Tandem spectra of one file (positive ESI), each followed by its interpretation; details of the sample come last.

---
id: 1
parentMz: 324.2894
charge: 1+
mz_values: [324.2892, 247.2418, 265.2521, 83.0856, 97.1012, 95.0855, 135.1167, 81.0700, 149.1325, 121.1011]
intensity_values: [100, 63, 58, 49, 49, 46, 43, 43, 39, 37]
label: ["C20H38NO2+ precursor", "C18H31+", "C18H33O+", "C6H11+", "C7H13+", "C7H11+", null, "C6H9+", null, null]
Annotation: Best ion formula, uncertain: C20H38NO2+. RT 7.8 min.

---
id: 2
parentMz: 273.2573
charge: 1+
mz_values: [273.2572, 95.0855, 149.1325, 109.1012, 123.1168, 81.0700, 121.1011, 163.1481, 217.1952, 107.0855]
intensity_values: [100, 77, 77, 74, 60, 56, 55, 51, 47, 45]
label: ["C20H33+ precursor", "C7H11+", null, "C8H13+", null, "C6H9+", null, "C12H19+", "C16H25+", "C8H11+"]
Annotation: Composition C20H33+; not identified further. RT 7.9 min.

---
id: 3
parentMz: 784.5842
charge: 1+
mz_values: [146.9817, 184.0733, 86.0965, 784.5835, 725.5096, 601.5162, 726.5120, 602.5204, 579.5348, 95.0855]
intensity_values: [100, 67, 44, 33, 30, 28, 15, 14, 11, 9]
label: ["C2H5NaO4P+", null, "C5H12N+", "C42H84NNaO8P+ precursor", "C39H75NaO8P+", null, null, null, null, "C7H11+"]
Annotation: Tentative: PC 34:0 (C42H84NO8P, [M+Na]+). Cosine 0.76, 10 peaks. RT 8.0 min.

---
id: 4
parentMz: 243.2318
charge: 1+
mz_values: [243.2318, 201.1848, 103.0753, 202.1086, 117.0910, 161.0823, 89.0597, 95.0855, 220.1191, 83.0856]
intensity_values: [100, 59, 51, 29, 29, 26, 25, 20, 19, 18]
label: ["C15H31O2+ precursor", "C12H25O2+", "C5H11O2+", null, "C6H13O2+", null, null, "C7H11+", null, "C6H11+"]
Annotation: Composition C15H31O2+; not identified further. Class: Fatty Acyls. RT 8.1 min.

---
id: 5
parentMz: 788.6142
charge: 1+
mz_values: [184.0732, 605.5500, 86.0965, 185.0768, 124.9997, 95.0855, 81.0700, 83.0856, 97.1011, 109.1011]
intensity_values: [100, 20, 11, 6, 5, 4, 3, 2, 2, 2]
label: ["C5H15NO4P+", "C39H73O4+", "C5H12N+", null, "C2H6O4P+", null, null, null, null, null]
Annotation: Lipid: PC 36:1 (C44H86NO8P, [M+H]+). RT 8.2 min.

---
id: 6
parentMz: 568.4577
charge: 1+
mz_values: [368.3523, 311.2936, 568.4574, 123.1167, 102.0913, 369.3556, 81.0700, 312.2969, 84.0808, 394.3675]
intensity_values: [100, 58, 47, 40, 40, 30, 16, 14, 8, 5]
label: ["C23H46NO2+", "C20H39O2+", "C33H62NO6+ precursor", null, "C5H12NO+", null, "C6H9+", null, "C5H10N+", "C25H48NO2+"]
Annotation: C33H62NO6+; most likely C33H61NO6 as [M+H]+. No structure assigned. Class: Fatty Acyls. RT 8.2 min.
Candidates for C33H61NO6 [M+H]+, with the chance of each: CCCCCCCCCCCCCCCCCC(=O)OCCN1C(C)(C)CC(OC(=O)CCC(=O)O)CC1(C)C (in silico) 0.22; something else 0.78

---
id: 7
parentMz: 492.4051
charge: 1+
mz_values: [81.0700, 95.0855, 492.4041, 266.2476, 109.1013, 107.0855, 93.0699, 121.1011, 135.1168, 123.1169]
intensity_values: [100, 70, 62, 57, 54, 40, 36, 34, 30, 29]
label: ["C6H9+", "C7H11+", "C30H54NO4+ precursor", "C17H32NO+", "C8H13+", "C8H11+", "C7H9+", null, null, null]
Annotation: Composition C30H54NO4+; not identified further. Class: Prenol lipids. RT 8.2 min.

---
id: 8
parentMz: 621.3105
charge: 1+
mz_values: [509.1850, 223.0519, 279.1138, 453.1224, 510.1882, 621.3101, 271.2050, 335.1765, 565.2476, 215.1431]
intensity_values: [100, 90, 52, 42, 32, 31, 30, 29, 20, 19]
label: ["C25H35O7P2+", "C11H12O3P+", "C15H20O3P+", "C21H27O7P2+", null, "C33H51O7P2+ precursor", "C19H27O+", null, "C29H43O7P2+", "C15H19O+"]
Annotation: C33H51O7P2+; most likely C33H50O7P2 as [M+H]+. No structure assigned. Class: Benzene and substituted derivatives. RT 8.3 min.
Candidates for C33H50O7P2 [M+H]+, with the chance of each: CC(C)(C)c1ccc(OP2OCC3(CO2)COP(=O)(Oc2ccc(C(C)(C)C)cc2C(C)(C)C)OC3)c(C(C)(C)C)c1 0.30; CC(C)(C)c1ccc(OP2(=O)OCC3(CO2)COP(=O)(c2ccc(C(C)(C)C)cc2C(C)(C)C)OC3)c(C(C)(C)C)c1 (in silico) 0.04; something else 0.66

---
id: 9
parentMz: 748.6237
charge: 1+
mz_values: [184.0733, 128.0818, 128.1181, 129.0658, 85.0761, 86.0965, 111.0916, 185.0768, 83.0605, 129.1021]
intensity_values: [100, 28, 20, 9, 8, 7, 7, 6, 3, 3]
label: ["C5H15NO4P+", null, null, null, null, "C5H12N+", null, null, null, null]
Annotation: Level 3: PC O-34:0 | C42H86NO7P | [M+H]+. Sum composition; the individual chains are not resolved. RT 8.4 min.

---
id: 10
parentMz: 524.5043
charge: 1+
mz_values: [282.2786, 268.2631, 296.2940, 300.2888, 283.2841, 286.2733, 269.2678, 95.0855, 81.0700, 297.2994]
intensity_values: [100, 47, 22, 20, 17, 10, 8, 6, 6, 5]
label: ["C18H36NO+", "C17H34NO+", "C19H38NO+", "C18H38NO2+", null, "C17H36NO2+", null, "C7H11+", "C6H9+", null]
Annotation: Composition C33H66NO3+; not identified further. RT 8.4 min.

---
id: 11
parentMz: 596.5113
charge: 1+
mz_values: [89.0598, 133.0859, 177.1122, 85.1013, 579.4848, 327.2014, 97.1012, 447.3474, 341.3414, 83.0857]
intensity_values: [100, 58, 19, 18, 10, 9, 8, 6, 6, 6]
label: [null, null, null, "C6H13+", "C32H67O8+", "C14H31O8+", "C7H13+", null, null, "C6H11+"]
Annotation: C32H70NO8+; most likely C32H66O8 as [M+NH4]+. No structure assigned. RT 8.6 min.
Candidates for C32H66O8 [M+NH4]+, with the chance of each: CCCCCCCCCCCCCCCCCCOCCOCCOCCOCCOCCOCCOCCO 0.51; something else 0.49

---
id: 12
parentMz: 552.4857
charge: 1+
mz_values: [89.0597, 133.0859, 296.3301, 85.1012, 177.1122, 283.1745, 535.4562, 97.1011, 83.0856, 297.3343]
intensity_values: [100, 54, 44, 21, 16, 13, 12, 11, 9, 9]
label: [null, null, "C20H42N+", "C6H13+", null, "C12H27O7+", "C30H63O7+", "C7H13+", "C6H11+", null]
Annotation: Composition C30H66NO7+; not identified further. Class: Organooxygen compounds. RT 8.6 min.

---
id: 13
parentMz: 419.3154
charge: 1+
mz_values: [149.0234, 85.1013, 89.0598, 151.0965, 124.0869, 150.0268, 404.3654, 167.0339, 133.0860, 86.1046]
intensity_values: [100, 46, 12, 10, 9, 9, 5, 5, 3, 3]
label: ["C8H5O3+", "C6H13+", null, "C6H15O4+", null, null, null, "C8H7O4+", null, null]
Annotation: C26H43O4+; most likely C26H42O4 as [M+H]+. No structure assigned. RT 8.7 min.
Candidates for C26H42O4 [M+H]+, with the chance of each: Diisononyl phthalate, CC(C)CCCCCCOC(=O)c1ccccc1C(=O)OCCCCCCC(C)C 0.35; something else 0.65

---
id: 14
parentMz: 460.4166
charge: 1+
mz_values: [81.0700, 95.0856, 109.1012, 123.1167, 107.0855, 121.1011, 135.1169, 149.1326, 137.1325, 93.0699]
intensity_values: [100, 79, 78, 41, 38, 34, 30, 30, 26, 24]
label: ["C6H9+", "C7H11+", "C8H13+", null, "C8H11+", null, null, null, "C10H17+", "C7H9+"]
Annotation: C30H54NO2+; most likely C30H50O2 as [M+NH4]+. No structure assigned. RT 8.7 min.
Candidates for C30H50O2 [M+NH4]+, with the chance of each: diepoxysqualene, CC(=CCCC=C(C)CCC=C(C)CCC1OC1(C)C)CCC=C(C)CCC1OC1(C)C 0.20; CC(=CCCC=C(C)CCC1OC1(C)C)CCC=C(C)CCC=C(C)CCC1OC1(C)C 0.03; something else 0.77

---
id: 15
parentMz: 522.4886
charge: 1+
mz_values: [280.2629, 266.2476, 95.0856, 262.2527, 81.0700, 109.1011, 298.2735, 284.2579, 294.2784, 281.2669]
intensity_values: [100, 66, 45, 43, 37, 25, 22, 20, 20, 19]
label: ["C18H34NO+", "C17H32NO+", "C7H11+", "C18H32N+", "C6H9+", "C8H13+", "C18H36NO2+", "C17H34NO2+", "C19H36NO+", null]
Annotation: Composition C33H64NO3+; not identified further. RT 8.7 min.

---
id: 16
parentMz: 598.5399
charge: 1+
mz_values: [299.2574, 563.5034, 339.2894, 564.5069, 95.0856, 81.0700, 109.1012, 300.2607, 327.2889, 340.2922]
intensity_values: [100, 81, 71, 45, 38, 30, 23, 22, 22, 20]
label: ["C18H35O3+", "C36H67O4+", "C21H39O3+", null, "C7H11+", "C6H9+", "C8H13+", null, "C20H39O3+", null]
Annotation: Head-group and chain ions give diacylglycerol: DG 15:0_18:1, C36H68O5, [M+NH4]+. RT 8.7 min.

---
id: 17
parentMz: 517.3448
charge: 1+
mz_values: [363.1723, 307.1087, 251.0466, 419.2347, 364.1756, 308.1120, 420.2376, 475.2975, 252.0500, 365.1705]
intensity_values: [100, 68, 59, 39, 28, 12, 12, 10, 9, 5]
label: ["C20H28O4P+", "C16H20O4P+", "C12H12O4P+", "C24H36O4P+", null, null, null, "C28H44O4P+", null, null]
Annotation: C31H50O4P+; most likely C31H49O4P as [M+H]+. No structure assigned. Class: Organic phosphoric acids and derivatives. RT 8.7 min.
Candidates for C31H49O4P [M+H]+, with the chance of each: CC(C)OP(=O)(Oc1ccc(C(C)(C)C)cc1C(C)(C)C)Oc1ccc(C(C)(C)C)cc1C(C)(C)C (in silico) 0.14; CCCOP(=O)(Oc1ccc(C(C)(C)C)cc1C(C)(C)C)Oc1ccc(C(C)(C)C)cc1C(C)(C)C (in silico) 0.06; something else 0.80

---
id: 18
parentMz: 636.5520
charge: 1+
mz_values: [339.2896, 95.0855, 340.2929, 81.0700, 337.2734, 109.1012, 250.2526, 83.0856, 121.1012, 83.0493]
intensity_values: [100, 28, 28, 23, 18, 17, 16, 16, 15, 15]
label: ["C21H39O3+", "C7H11+", null, "C6H9+", "C21H37O3+", "C8H13+", "C17H32N+", "C6H11+", null, "C5H7O+"]
Annotation: Lipid: DG 18:1_18:2 (C39H70O5, [M+NH4]+). RT 8.8 min.

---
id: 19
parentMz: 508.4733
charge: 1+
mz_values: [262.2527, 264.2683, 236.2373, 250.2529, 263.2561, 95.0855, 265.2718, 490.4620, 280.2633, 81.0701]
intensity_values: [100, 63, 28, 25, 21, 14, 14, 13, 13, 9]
label: ["C18H32N+", "C18H34N+", "C16H30N+", "C17H32N+", null, "C7H11+", null, "C32H60NO2+", "C18H34NO+", "C6H9+"]
Annotation: Lipid: Cer 32:2;O2 (C32H61NO3, [M+H]+). RT 8.9 min.

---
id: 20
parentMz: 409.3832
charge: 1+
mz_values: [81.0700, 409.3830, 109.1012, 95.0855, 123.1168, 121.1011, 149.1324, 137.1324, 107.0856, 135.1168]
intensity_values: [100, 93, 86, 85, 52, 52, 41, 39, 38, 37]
label: ["C6H9+", "C30H49+ precursor", "C8H13+", "C7H11+", null, null, null, "C10H17+", "C8H11+", null]
Annotation: Composition C30H49+; not identified further. RT 9.0 min.

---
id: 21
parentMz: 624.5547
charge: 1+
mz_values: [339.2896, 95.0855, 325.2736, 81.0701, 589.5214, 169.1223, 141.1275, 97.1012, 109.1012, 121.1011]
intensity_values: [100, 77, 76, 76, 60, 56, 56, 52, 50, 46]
label: ["C21H39O3+", "C7H11+", "C20H37O3+", "C6H9+", "C38H69O4+", "C10H17O2+", "C9H17O+", "C7H13+", "C8H13+", null]
Annotation: diacylglycerol; DG 17:1_18:1; C38H70O5; [M+NH4]+. RT 9.0 min.

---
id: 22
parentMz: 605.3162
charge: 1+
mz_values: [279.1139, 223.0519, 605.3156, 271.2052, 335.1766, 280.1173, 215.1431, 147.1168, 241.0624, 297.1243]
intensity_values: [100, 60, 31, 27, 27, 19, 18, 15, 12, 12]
label: ["C15H20O3P+", "C11H12O3P+", "C33H51O6P2+ precursor", "C19H27O+", null, null, "C15H19O+", "C11H15+", null, null]
Annotation: Formula C33H50O6P2, ion [M+H]+. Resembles Bis (2,4-di-tert-butylphenyl) pentaerythritol diphosphite (CC(C)(C)c1ccc(OP2OCC3(CO2)COP(Oc2ccc(C(C)(C)C)cc2C(C)(C)C)OC3)c(C(C)(C)C)c1) but not peak for peak; possibly an isomer. RT 9.1 min.

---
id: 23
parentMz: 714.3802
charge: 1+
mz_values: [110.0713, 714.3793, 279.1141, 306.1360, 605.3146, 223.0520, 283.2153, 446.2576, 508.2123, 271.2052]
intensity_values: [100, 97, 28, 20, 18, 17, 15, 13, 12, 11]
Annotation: Not annotated. RT 9.1 min.

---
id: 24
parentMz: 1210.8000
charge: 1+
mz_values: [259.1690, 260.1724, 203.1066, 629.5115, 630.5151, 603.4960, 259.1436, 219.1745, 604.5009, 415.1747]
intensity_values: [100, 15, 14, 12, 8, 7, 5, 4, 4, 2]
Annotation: Unknown. RT 9.1 min.

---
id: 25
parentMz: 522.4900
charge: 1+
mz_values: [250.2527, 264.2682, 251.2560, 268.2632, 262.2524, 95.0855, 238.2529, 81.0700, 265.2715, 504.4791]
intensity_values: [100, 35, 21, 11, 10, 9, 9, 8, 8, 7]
label: ["C17H32N+", "C18H34N+", null, "C17H34NO+", "C18H32N+", "C7H11+", "C16H32N+", "C6H9+", null, "C33H62NO2+"]
Annotation: ceramide; Cer 33:2;O2; C33H63NO3; [M+H]+. RT 9.2 min.

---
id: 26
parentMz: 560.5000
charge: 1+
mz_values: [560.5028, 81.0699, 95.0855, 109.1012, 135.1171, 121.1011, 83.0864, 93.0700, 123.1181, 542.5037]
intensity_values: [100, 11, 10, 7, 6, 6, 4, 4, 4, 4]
label: ["C34H67NNaO3+ precursor", "C6H9+", "C7H11+", "C8H13+", null, null, "C6H11+", "C7H9+", null, null]
Annotation: C34H67NNaO3+; most likely C34H67NO3 as [M+Na]+. No structure assigned. Another ion of the same compound would help confirm this. RT 9.3 min.

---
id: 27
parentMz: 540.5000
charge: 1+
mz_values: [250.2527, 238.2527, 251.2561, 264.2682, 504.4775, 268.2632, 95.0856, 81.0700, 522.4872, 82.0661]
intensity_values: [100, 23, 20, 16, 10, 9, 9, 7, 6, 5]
label: ["C17H32N+", "C16H32N+", null, "C18H34N+", "C33H62NO2+", "C17H34NO+", "C7H11+", "C6H9+", "C33H64NO3+", "C5H8N+"]
Annotation: Composition C33H66NO4+; not identified further. RT 9.4 min.

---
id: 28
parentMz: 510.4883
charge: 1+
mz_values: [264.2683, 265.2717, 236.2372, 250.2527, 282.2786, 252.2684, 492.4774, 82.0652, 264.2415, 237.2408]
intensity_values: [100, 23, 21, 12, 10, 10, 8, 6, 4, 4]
label: ["C18H34N+", null, "C16H30N+", "C17H32N+", "C18H36NO+", "C17H34N+", "C32H62NO2+", "C5H8N+", null, null]
Annotation: Head-group and chain ions give ceramide: Cer 18:1;O2/14:0, C32H63NO3, [M+H]+. RT 9.4 min.

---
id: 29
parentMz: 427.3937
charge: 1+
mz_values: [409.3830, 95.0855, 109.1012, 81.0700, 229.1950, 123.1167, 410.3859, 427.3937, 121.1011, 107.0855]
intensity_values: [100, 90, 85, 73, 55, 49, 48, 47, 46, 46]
label: ["C30H49+", "C7H11+", "C8H13+", "C6H9+", "C17H25+", null, null, "C30H51O+ precursor", null, "C8H11+"]
Annotation: C30H51O+; most likely C30H50O as [M+H]+. No structure assigned. RT 9.4 min.
Candidates for C30H50O [M+H]+, with the chance of each: Citrostadienol, CC=C(CCC(C)C1CCC2C3=CCC4C(C)C(O)CCC4(C)C3CCC21C)C(C)C 0.14; obtusifoliol, C=C(CCC(C)C1CCC2(C)C3=C(CCC12C)C1(C)CCC(O)C(C)C1CC3)C(C)C 0.07; something else 0.79

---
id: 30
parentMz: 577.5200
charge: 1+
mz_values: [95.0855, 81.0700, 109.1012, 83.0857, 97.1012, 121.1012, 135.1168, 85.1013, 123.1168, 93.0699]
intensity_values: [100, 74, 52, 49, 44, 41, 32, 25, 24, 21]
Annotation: No confident match or formula. RT 9.4 min.

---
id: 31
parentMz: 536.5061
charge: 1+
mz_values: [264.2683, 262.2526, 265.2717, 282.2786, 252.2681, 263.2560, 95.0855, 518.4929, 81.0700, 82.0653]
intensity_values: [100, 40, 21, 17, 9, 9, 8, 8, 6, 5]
label: ["C18H34N+", "C18H32N+", null, "C18H36NO+", "C17H34N+", null, "C7H11+", "C34H64NO2+", "C6H9+", "C5H8N+"]
Annotation: Level 3: Cer 34:2;O2 | C34H65NO3 | [M+H]+. RT 9.5 min.

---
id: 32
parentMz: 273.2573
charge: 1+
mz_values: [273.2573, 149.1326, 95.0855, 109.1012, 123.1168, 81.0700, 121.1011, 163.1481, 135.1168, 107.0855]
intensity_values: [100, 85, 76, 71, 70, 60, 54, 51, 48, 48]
label: ["C20H33+ precursor", null, "C7H11+", "C8H13+", null, "C6H9+", null, "C12H19+", null, "C8H11+"]
Annotation: Composition C20H33+; not identified further. RT 9.6 min.

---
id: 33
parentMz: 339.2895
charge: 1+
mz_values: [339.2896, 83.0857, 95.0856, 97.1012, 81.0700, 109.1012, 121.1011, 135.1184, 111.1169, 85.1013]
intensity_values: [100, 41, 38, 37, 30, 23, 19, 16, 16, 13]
label: ["C21H39O3+ precursor", "C6H11+", "C7H11+", "C7H13+", "C6H9+", "C8H13+", null, null, "C8H15+", "C6H13+"]
Annotation: Composition C21H39O3+; not identified further. Class: Glycerolipids. May be an in-source fragment. RT 9.7 min.

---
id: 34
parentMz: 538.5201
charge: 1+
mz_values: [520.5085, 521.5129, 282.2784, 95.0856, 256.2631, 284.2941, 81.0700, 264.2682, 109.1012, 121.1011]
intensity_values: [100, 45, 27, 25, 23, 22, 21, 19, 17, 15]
label: ["C34H66NO2+", null, "C18H36NO+", "C7H11+", "C16H34NO+", "C18H38NO+", "C6H9+", "C18H34N+", "C8H13+", null]
Annotation: [M+H]+ of Cer 34:1;O2, C34H67NO3. RT 9.8 min.

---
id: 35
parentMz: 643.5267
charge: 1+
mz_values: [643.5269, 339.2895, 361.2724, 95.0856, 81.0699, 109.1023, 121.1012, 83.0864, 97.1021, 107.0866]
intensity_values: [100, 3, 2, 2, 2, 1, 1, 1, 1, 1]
label: ["C39H72NaO5+ precursor", "C21H39O3+", null, "C7H11+", "C6H9+", null, null, "C6H11+", "C7H13+", null]
Annotation: C39H72NaO5+; most likely C39H72O5 as [M+Na]+. No structure assigned. Class: Glycerolipids. RT 9.8 min.

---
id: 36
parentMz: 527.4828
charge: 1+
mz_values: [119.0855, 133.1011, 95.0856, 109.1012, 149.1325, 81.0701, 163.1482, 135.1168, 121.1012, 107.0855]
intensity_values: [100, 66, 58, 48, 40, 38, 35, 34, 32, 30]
label: ["C9H11+", "C10H13+", "C7H11+", "C8H13+", null, "C6H9+", "C12H19+", null, null, "C8H11+"]
Annotation: Level 4: C36H62O2 | [M+H]+. RT 9.9 min.

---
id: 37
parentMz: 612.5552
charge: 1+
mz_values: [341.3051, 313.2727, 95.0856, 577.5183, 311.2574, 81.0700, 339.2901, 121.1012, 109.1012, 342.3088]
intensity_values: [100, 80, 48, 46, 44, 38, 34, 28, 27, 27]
label: ["C21H41O3+", "C19H37O3+", "C7H11+", "C37H69O4+", "C19H35O3+", "C6H9+", "C21H39O3+", null, "C8H13+", null]
Annotation: [M+NH4]+ of DG 34:1, C37H70O5 (rule-based lipid annotation). Sum composition; the individual chains are not resolved. RT 9.9 min.

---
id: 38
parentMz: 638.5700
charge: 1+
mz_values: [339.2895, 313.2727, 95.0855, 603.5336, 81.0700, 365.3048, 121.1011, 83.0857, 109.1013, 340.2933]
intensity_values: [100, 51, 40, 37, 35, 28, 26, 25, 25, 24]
label: ["C21H39O3+", "C19H37O3+", "C7H11+", "C39H71O4+", "C6H9+", "C23H41O3+", null, "C6H11+", "C8H13+", null]
Annotation: Fragments are those of a diacylglycerol. Mass fits DG 36:2, C39H72O5, as [M+NH4]+. RT 10.0 min.

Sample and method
The study covers: Homo sapiens, Propionibacterium acnes
Mass spectrometer: Q Exactive
Preparation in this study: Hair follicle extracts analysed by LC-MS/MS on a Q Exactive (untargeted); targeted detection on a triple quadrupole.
Run details: material: hair follicle extract
Study: hair follicles propimycin detection
Accession: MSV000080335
